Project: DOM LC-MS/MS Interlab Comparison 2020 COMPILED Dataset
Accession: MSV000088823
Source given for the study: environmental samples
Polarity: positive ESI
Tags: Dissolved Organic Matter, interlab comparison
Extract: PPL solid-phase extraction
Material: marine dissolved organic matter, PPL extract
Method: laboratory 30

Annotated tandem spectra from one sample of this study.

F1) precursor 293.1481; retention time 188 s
m/z 293.1488 100 (C15H21N2O4+ (precursor)) | 130.0856 50 (C6H12NO2+) | 136.0750 18 (C8H10NO+) | 275.1075 17 | 275.1375 15 (C15H19N2O3+) | 261.1220 9 (C14H17N2O3+) | 243.1110 8 (C14H15N2O2+) | 70.0648 7 (C4H8N+) | 102.0908 7 (C5H12NO+) | 193.1375 6 | 202.1057 5 (C9H16NO4+) | 276.1218 5 (C15H18NO4+) | 123.0797 5 (C8H11O+) | 247.1119 5 | 233.1287 4 | 123.1161 4 (C9H15+) | 261.0857 3 | 147.0438 3 (C9H7O2+) | 158.0591 3 (C10H8NO+) | 164.0726 3 | 233.0912 3 (C12H13N2O3+) | 248.1262 2 (C14H18NO3+).
Best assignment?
Ion formula C15H21N2O4+; adduct and structure open. Possibly formed in the source. Confidence 1.00.

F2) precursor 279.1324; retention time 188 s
m/z 147.0909 100 (C9H11N2+) | 279.1330 37 (C14H19N2O4+ (precursor)) | 247.1064 27 (C13H15N2O3+) | 203.1167 11 (C12H15N2O+) | 261.1221 6 (C14H17N2O3+) | 233.1292 2.
What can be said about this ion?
Ion formula C14H19N2O4+; adduct and structure open. Confidence 0.99.

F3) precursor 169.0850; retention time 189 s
m/z 111.0434 100 (C6H7O2+) | 109.0642 90 (C7H9O+) | 169.0851 50 (C9H13O3+ (precursor)) | 123.0797 33 (C8H11O+) | 151.0745 30 (C9H11O2+) | 81.0694 13 (C6H9+) | 95.0486 6 (C6H7O+) | 107.0849 5 (C8H11+) | 95.0849 5 (C7H11+) | 141.0901 4 | 97.0279 4 | 127.0748 3 | 123.1159 3 | 67.0540 3 | 99.0435 3 | 109.1006 3 | 83.0486 3 | 79.0537 3 | 105.0693 2 | 137.1064 2 | 71.0487 2.
Annotation?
Ion formula C9H13O3+; adduct and structure open. Confidence 1.00.
Possible structures for C9H12O3 [M+H]+ (probability): 18% 3-methyl-2-(3-oxobutyl)-2H-furan-5-one, CC(=O)CCC1OC(=O)C=C1C | 4% Epoxyoxophorone, CC1(C)CC(=O)C2OC2(C)C1=O | 3% 2-(3-oxobutyl)cyclopentane-1,3-dione, CC(=O)CCC1C(=O)CCC1=O | 3% CC(=O)CCC1=C(C)COC1=O (in silico) | 72% none of these

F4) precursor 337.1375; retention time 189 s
m/z 337.1369 100 (C16H21N2O6+ (precursor)) | 305.1119 34 (C15H17N2O5+) | 319.1263 25 (C16H19N2O5+) | 287.1012 23 (C15H15N2O4+) | 277.1160 9 (C14H17N2O4+) | 319.1638 7 | 291.1310 7 | 320.1121 7 | 305.1470 6 | 260.0905 4 (C14H14NO4+) | 259.1029 4 (C11H17NO6+•) | 273.1135 4 | 292.1144 3 | 263.1042 3 | 301.1114 3 | 275.1397 3 | 231.1013 3 | 217.0813 3 (C8H13N2O5+) | 72.0803 3 (C4H10N+) | 245.0883 3 | 293.1496 3 | 245.1171 2.
What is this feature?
Ion formula C16H21N2O6+; adduct and structure open. Confidence 0.95.

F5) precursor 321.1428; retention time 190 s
m/z 321.1429 100 (C16H21N2O5+ (precursor)) | 271.1061 37 (C15H15N2O3+) | 303.1320 27 (C16H19N2O4+) | 277.1533 11 (C15H21N2O3+) | 178.1090 7 (C10H14N2O+•) | 289.1164 7 (C15H17N2O4+) | 243.1130 3 | 245.1270 3 (C14H17N2O2+) | 229.0988 2 | 275.1355 2 | 261.1216 2 (C14H17N2O3+) | 303.0953 2 | 304.1152 2 (C16H18NO5+) | 253.0953 1 | 303.1690 1 | 275.0958 1 | 257.1173 1 | 201.0899 1 | 111.0434 1 | 69.0332 1 | 145.1004 1 | 261.0842 1.
Which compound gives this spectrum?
C16H21N2O5+; most likely C16H20N2O5 as [M+H]+. No structure assigned. Confidence 0.79.

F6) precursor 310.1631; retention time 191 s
m/z 310.1634 100 (C16H24NO5+ (precursor)) | 88.0387 16 (C3H6NO2+) | 250.1422 13 (C14H20NO3+) | 192.1007 7 (C11H14NO2+) | 278.0999 6 | 165.0901 5 (C10H13O2+) | 252.1215 4 (C13H18NO4+) | 292.1167 4 | 268.1527 4 (C14H22NO4+) | 160.0746 4 (C10H10NO+) | 190.1215 4 (C12H16NO+) | 208.1319 4 (C12H18NO2+) | 149.0952 3 (C10H13O+) | 132.0801 3 (C9H10N+) | 191.1052 3 (C12H15O2+) | 248.1634 3 (C15H22NO2+) | 232.1312 2 (C14H18NO2+) | 292.1538 2 | 218.1154 2 (C13H16NO2+) | 264.1224 2 (C14H18NO4+) | 111.0798 2 (C7H11O+) | 274.1063 2.
Identity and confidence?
Ion formula C16H24NO5+; adduct and structure open. Confidence 1.00.

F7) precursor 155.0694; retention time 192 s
m/z 155.0693 100 (C8H11O3+ (precursor)) | 109.0642 72 (C7H9O+) | 137.0590 45 (C8H9O2+) | 113.0590 42 (C6H9O2+) | 81.0694 42 (C6H9+) | 85.0643 33 (C5H9O+) | 95.0486 32 (C6H7O+) | 113.9630 28 | 91.0537 23 (C7H7+) | 127.0746 14 (C7H11O2+) | 72.9367 14 | 131.9735 9 | 67.0539 9 (C5H7+) | 123.0433 9 (C7H7O2+) | 141.0538 8 (C7H9O3+) | 79.0537 5 (C6H7+) | 93.0692 3 (C7H9+) | 59.0491 3 (C3H7O+) | 90.9470 3 | 123.0068 3 | 95.0850 2 | 99.0434 2.
What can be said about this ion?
Ion formula C8H11O3+; adduct and structure open. Possibly formed in the source. Confidence 0.99.

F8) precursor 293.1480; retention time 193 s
m/z 293.1483 100 (C15H21N2O4+ (precursor)) | 275.1372 25 (C15H19N2O3+) | 261.1215 7 (C14H17N2O3+) | 233.1278 5 (C13H17N2O2+) | 243.1115 4 (C14H15N2O2+) | 276.1211 4 (C15H18NO4+) | 275.1013 3 | 248.1267 3 (C14H18NO3+) | 247.1421 2 (C14H19N2O2+) | 146.0592 2 (C9H8NO+) | 249.1589 2 (C14H21N2O2+) | 261.0858 2 | 136.0750 1 (C8H10NO+) | 124.0747 1 (C7H10NO+) | 258.1111 1 (C15H16NO3+) | 173.0948 1 (C12H13O+) | 229.1307 1 | 230.1159 1 (C14H16NO2+) | 247.0952 1 (C14H15O4+) | 234.1114 1 (C13H16NO3+) | 257.1244 1 | 85.0278 1 (C4H5O2+).
What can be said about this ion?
Ion formula C15H21N2O4+; adduct and structure open. Confidence 1.00.

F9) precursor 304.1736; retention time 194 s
m/z 127.0746 100 (C7H11O2+) | 173.1274 70 | 185.1160 69 (C10H17O3+) | 101.0592 60 (C5H9O2+) | 169.0850 51 (C9H13O3+) | 139.1111 49 (C9H15O+) | 103.0383 41 (C4H7O3+) | 269.1004 40 | 125.0591 37 (C7H9O2+) | 167.1056 36 (C10H15O2+) | 287.1449 32 | 111.0434 29 (C6H7O2+) | 121.1003 26 (C9H13+) | 86.0959 26 | 165.0898 26 (C10H13O2+) | 269.1337 25 | 109.0640 24 (C7H9O+) | 251.0899 24 | 251.1262 23 (C14H19O4+) | 287.1088 22 | 241.1052 18 (C12H17O5+) | 191.0689 17 (C11H11O3+).
Identity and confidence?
Ion formula C14H26NO6+; adduct and structure open. Confidence 1.00.

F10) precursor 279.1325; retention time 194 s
m/z 279.1324 100 (C14H19N2O4+ (precursor)) | 261.1216 20 (C14H17N2O3+) | 247.1062 16 (C13H15N2O3+) | 123.0798 9 (C8H11O+) | 262.1058 7 (C14H16NO4+) | 219.1144 6 | 261.1582 6 | 233.1260 5 | 247.1422 5 | 230.0795 4 (C13H12NO3+) | 234.1110 4 (C13H16NO3+) | 139.0746 4 (C8H11O2+) | 229.0964 4 (C13H13N2O2+) | 97.0643 3 (C6H9O+) | 138.0907 3 (C8H12NO+) | 137.0953 3 (C9H13O+) | 173.0951 3 (C12H13O+) | 124.0749 3 (C7H10NO+) | 147.0910 3 (C9H11N2+) | 159.0797 2 (C11H11O+) | 142.0488 2 (C6H8NO3+) | 190.1215 2 (C12H16NO+).
Annotation?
Tentative composition C14H19N2O4+. Possibly formed in the source. Confidence 0.86.

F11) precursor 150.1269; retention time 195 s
m/z 91.0536 100 (C7H7+) | 119.0847 52 (C9H11+) | 150.1268 19 (C10H16N+ (precursor)).
Which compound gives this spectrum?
Ion formula C10H16N+; adduct and structure open. Confidence 1.00.

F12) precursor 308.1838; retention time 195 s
m/z 308.1838 100 (C17H26NO4+ (precursor)) | 120.0800 5 (C8H10N+) | 290.1728 4 (C17H24NO3+) | 290.1372 4 | 290.1013 2 | 262.1786 2 (C16H24NO2+) | 291.1329 2 | 272.1626 2 (C17H22NO2+) | 192.1371 2 (C12H18NO+) | 248.0881 1 | 130.0645 1 (C9H8N+) | 230.0795 1 | 152.0694 1 (C8H10NO2+) | 234.1467 1 (C14H20NO2+) | 191.1172 1 | 276.0810 1 | 140.0695 1 (C7H10NO2+) | 262.1034 1 | 84.0801 1 (C5H10N+) | 204.1006 1 (C12H14NO2+) | 264.1929 1 | 210.1474 1 (C12H20NO2+).
What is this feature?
Ion formula C17H26NO4+; adduct and structure open. Confidence 0.97.
Possible structures for C17H25NO4 [M+H]+ (probability): 10% CC(C)CC(CC(=O)C(O)C(N)Cc1ccccc1)C(=O)O | 90% none of these

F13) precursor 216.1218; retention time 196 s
m/z 199.0953 100 (C10H15O4+) | 163.0743 30 (C10H11O2+) | 135.0796 26 (C9H11O+) | 153.0900 22 (C9H13O2+) | 181.0847 16 (C10H13O3+) | 93.0693 12 (C7H9+) | 117.0691 5 (C9H9+) | 91.0537 3 (C7H7+).
What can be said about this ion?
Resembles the [M+NH4]+ spectrum of Isolactarorufin (CC1(C)CC2C(C1)C(C)(O)C13CC1(COC3=O)C2O, m/z 284.1856); the precursor differs by -C5H8. Ion C10H18NO4+, neutral C10H14O4. The formula is firmer than the structure.

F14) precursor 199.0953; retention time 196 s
m/z 135.0796 100 (C9H11O+) | 163.0743 79 (C10H11O2+) | 93.0693 58 (C7H9+) | 199.0953 54 (C10H15O4+ (precursor)) | 153.0900 38 (C9H13O2+) | 117.0691 21 (C9H9+) | 181.0848 18 (C10H13O3+) | 121.0640 16 (C8H9O+) | 91.0536 15 (C7H7+) | 107.0849 11 (C8H11+) | 107.0485 11 (C7H7O+) | 145.0639 7 (C10H9O+) | 79.0537 7 (C6H7+) | 85.0279 7 (C4H5O2+) | 149.0587 5 (C9H9O2+) | 119.0848 4 (C9H11+) | 139.0382 4 | 125.0953 3 | 139.0746 3 | 125.0585 2.
Best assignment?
Ion formula C10H15O4+; adduct and structure open. Confidence 1.00.

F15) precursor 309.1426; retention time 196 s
m/z 309.1430 100 (C15H21N2O5+ (precursor)) | 291.1317 24 (C15H19N2O4+) | 277.1169 17 (C14H17N2O4+) | 249.1216 10 (C13H17N2O3+) | 292.1168 9 (C15H18NO5+) | 291.0944 6 | 231.1109 5 (C13H15N2O2+) | 263.1369 5 (C14H19N2O3+) | 264.1217 4 (C14H18NO4+) | 259.1060 4 (C14H15N2O3+) | 124.0750 4 (C7H10NO+) | 189.0887 4 | 164.0693 4 (C9H10NO2+) | 203.1044 4 | 120.0802 3 (C8H10N+) | 291.1692 3 | 267.1329 3 (C13H19N2O4+) | 245.1172 3 | 161.0948 3 (C11H13O+) | 203.0674 3 | 273.1157 3 | 173.0949 3 (C12H13O+).
Best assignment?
Tentative composition C15H21N2O5+. Confidence 0.76.

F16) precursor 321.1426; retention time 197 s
m/z 321.1429 100 (C16H21N2O5+ (precursor)) | 289.1165 73 (C15H17N2O4+) | 261.1222 12 (C14H17N2O3+) | 303.1313 12 (C16H19N2O4+) | 257.0896 6 (C14H13N2O3+) | 229.0953 5 (C13H13N2O2+) | 245.1272 4 (C14H17N2O2+) | 219.1129 4 | 304.1177 3 | 243.1102 3 | 275.1356 3 | 271.1072 3 | 303.0927 3 | 303.1679 2 | 231.1110 2 | 173.0951 2 | 275.0904 2 | 215.1057 2 | 277.1529 2 | 201.1014 2 | 86.0595 2 | 276.1216 2.
Best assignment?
Ion formula C16H21N2O5+; adduct and structure open. Confidence 0.99.

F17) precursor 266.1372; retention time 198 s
m/z 248.1266 100 (C14H18NO3+) | 266.1371 42 (C14H20NO4+ (precursor)) | 234.1108 15 (C13H16NO3+) | 139.0382 10 (C7H7O3+) | 248.0901 8 | 216.1008 6 (C13H14NO2+) | 199.0589 6 | 72.0803 6 (C4H10N+) | 234.0747 5 | 230.1161 5 (C14H16NO2+) | 206.1161 4 | 206.0801 3 | 192.1003 3 | 188.1057 3 | 220.0948 2.
What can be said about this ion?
Ion formula C14H20NO4+; adduct and structure open. Confidence 1.00.

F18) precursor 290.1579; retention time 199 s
m/z 169.0849 100 (C9H13O3+) | 127.0745 34 (C7H11O2+) | 227.1262 30 (C12H19O4+) | 167.1057 25 (C10H15O2+) | 101.0592 24 (C5H9O2+) | 185.1160 21 (C10H17O3+) | 139.1110 20 (C9H15O+) | 255.1210 19 (C13H19O5+) | 111.0433 17 (C6H7O2+) | 109.0641 16 (C7H9O+) | 237.1105 15 (C13H17O4+) | 273.1302 14 | 272.1629 12 | 209.1157 11 (C12H17O3+) | 121.1003 10 (C9H13+) | 272.1082 8 | 191.1057 8 (C12H15O2+) | 123.0800 8 (C8H11O+) | 195.1010 7 (C11H15O3+) | 227.0918 7 | 129.0539 7 (C6H9O3+) | 219.1000 7 (C13H15O3+).
Best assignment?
Ion formula C13H24NO6+; adduct and structure open. Confidence 0.99.

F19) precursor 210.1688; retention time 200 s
m/z 59.0491 100 (C3H7O+) | 117.0903 35 (C6H13O2+) | 178.0851 17 | 151.0745 12 | 193.1409 8 | 192.0996 7 | 169.0848 6 | 57.0335 6 (C3H5O+) | 150.0897 6 | 193.0835 6 | 165.0900 6 | 166.0487 4 | 123.0798 4 | 192.1369 4 | 164.1051 3 | 109.0642 3 | 192.0650 3 | 150.0538 3 | 160.0380 3 | 147.0795 2 | 175.1317 2 | 105.0693 2.
Identity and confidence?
C9H24NO4+; most likely C9H20O4 as [M+NH4]+. No structure assigned. Likely class: Organooxygen compounds. Confidence 0.98.

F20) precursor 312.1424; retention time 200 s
m/z 312.1432 100 (C15H22NO6+ (precursor)) | 280.1158 32 (C14H18NO5+) | 266.1372 25 (C14H20NO4+) | 262.1058 24 (C14H16NO4+) | 294.1324 24 (C15H20NO5+) | 294.0961 15 | 234.1105 14 (C13H16NO3+) | 140.1061 10 (C8H14NO+) | 207.1000 10 (C12H15O3+) | 276.1220 8 (C15H18NO4+) | 175.0746 8 (C11H11O2+) | 294.1691 8 | 138.0905 8 (C8H12NO+) | 238.1052 7 (C12H16NO4+) | 295.1182 7 | 220.0948 6 (C12H14NO3+) | 206.1158 6 (C12H16NO2+) | 277.1051 6 (C15H17O5+) | 74.0231 6 (C2H4NO2+) | 252.1196 6 | 266.1024 5 | 192.0998 5 (C11H14NO2+).
What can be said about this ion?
C15H22NO6+; most likely C15H21NO6 as [M+H]+. No structure assigned. Confidence 0.78.

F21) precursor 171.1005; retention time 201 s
m/z 153.0901 100 (C9H13O2+) | 93.0693 94 (C7H9+) | 97.0642 72 (C6H9O+) | 125.0954 64 (C8H13O+) | 111.0798 52 (C7H11O+) | 107.0849 49 (C8H11+) | 139.0746 29 (C8H11O2+) | 135.0796 24 (C9H11O+) | 79.0538 14 (C6H7+) | 81.0694 11 (C6H9+) | 111.0434 11 (C6H7O2+) | 121.0640 10 (C8H9O+) | 171.1005 10 (C9H15O3+ (precursor)) | 69.0696 8 (C5H9+) | 139.0383 8 | 95.0486 6 (C6H7O+) | 129.0902 5 (C7H13O2+) | 95.0849 5 (C7H11+) | 83.0486 4 (C5H7O+) | 109.0642 4 | 67.0540 4 | 91.0536 3.
Best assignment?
Ion formula C9H15O3+; adduct and structure open. Confidence 0.99.

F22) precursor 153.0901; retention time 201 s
m/z 153.0901 100 (C9H13O2+ (precursor)) | 93.0693 63 (C7H9+) | 107.0849 60 (C8H11+) | 135.0796 40 (C9H11O+) | 111.0798 22 (C7H11O+) | 95.0486 20 (C6H7O+) | 79.0538 8 (C6H7+) | 109.0642 7 (C7H9O+) | 91.0537 6 (C7H7+) | 130.0160 5 | 125.0954 5 (C8H13O+) | 117.0692 5 (C9H9+) | 81.0331 4 (C5H5O+) | 97.0642 4 (C6H9O+) | 125.0589 4 (C7H9O2+) | 81.0693 4 (C6H9+) | 111.0434 3 (C6H7O2+) | 69.0331 3 (C4H5O+) | 67.0539 3 (C5H7+) | 111.9676 3 | 109.1008 3 (C8H13+) | 136.0386 3.
Best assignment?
Ion formula C9H13O2+; adduct and structure open. Possibly formed in the source. Confidence 1.00.

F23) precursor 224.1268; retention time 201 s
m/z 224.1275 100 (C12H18NO3+ (precursor)) | 206.1163 49 (C12H16NO2+) | 117.0539 33 (C5H9O3+) | 123.1160 22 (C9H15+) | 192.1006 20 (C11H14NO2+) | 164.1059 19 (C10H14NO+) | 165.0536 14 (C9H9O3+) | 59.0491 13 (C3H7O+) | 178.1213 11 (C11H16NO+) | 164.0691 8 (C9H10NO2+) | 93.0693 8 (C7H9+) | 81.0694 8 (C6H9+) | 164.1425 7 | 206.0799 7 | 121.0641 7 (C8H9O+) | 86.0959 5 (C5H12N+) | 201.0420 5 | 124.1112 4 (C8H14N+) | 182.0797 4 (C9H12NO3+) | 196.0952 4 (C10H14NO3+) | 150.1268 4 (C10H16N+) | 192.0641 4.
Identity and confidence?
Ion formula C12H18NO3+; adduct and structure open. Confidence 0.99.

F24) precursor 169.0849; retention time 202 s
m/z 141.0902 100 (C8H13O2+) | 123.0796 45 (C8H11O+) | 95.0849 39 (C7H11+) | 109.0642 38 (C7H9O+) | 169.0849 34 (C9H13O3+ (precursor)) | 81.0694 24 (C6H9+) | 151.0745 13 (C9H11O2+) | 111.0434 8 (C6H7O2+) | 95.0486 6 (C6H7O+) | 67.0540 5 (C5H7+) | 105.0693 5 (C8H9+) | 137.0589 5 (C8H9O2+) | 83.0486 4 (C5H7O+) | 79.0538 4 (C6H7+) | 99.0798 4 | 99.0434 3 | 71.0487 3 | 55.0178 3 | 123.1160 3 | 57.0334 3 | 142.0939 3 | 127.0746 2.
Best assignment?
Ion formula C9H13O3+; adduct and structure open. Confidence 1.00.

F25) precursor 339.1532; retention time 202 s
m/z 339.1531 100 (C16H23N2O6+ (precursor)) | 307.1273 27 (C15H19N2O5+) | 321.1418 24 (C16H21N2O5+) | 322.1280 11 | 275.0980 11 | 289.1162 8 (C15H17N2O4+) | 321.1015 8 | 293.1478 7 (C15H21N2O4+) | 279.1326 6 (C14H19N2O4+) | 124.0749 6 (C7H10NO+) | 294.1320 5 (C15H20NO5+) | 275.1291 5 | 265.1163 5 (C13H17N2O4+) | 303.1255 5 | 201.0894 5 (C13H13O2+) | 304.1171 5 (C16H18NO5+) | 215.1043 5 | 247.0962 5 | 276.1221 5 (C15H18NO4+) | 116.0699 5 (C5H10NO2+) | 307.0908 5 | 203.1050 4 (C13H15O2+).
What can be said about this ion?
Ion formula C16H23N2O6+; adduct and structure open. Confidence 0.99.
